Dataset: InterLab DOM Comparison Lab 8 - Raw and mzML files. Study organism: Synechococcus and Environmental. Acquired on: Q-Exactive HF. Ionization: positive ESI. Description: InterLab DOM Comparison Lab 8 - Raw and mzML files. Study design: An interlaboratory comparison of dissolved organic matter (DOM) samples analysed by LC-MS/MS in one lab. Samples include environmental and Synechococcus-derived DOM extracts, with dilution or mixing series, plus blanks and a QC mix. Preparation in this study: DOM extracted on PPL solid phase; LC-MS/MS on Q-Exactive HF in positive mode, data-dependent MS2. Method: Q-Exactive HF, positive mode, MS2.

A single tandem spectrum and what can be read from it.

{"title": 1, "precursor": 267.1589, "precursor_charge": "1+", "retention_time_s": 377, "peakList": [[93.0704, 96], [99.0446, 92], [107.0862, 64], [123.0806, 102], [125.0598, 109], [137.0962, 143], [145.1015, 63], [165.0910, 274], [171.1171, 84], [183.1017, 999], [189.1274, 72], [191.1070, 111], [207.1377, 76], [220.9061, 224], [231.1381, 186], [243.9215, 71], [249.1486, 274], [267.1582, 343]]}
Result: Composition C15H23O4+; not identified further.
Annotated peaks: m/z 267.1582 C15H23O4+ precursor | m/z 249.1486 C15H21O3+ | m/z 231.1381 C15H19O2+ | m/z 207.1377 C13H19O2+ | m/z 191.1070 C12H15O2+ | m/z 189.1274 C13H17O+ | m/z 183.1017 C10H15O3+ | m/z 171.1171 C13H15+ | m/z 165.0910 C10H13O2+ | m/z 145.1015 C11H13+ | m/z 137.0962 C9H13O+ | m/z 125.0598 C7H9O2+ | m/z 123.0806 C8H11O+ | m/z 107.0862 C8H11+ | m/z 99.0446 C5H7O2+ | m/z 93.0704 C7H9+
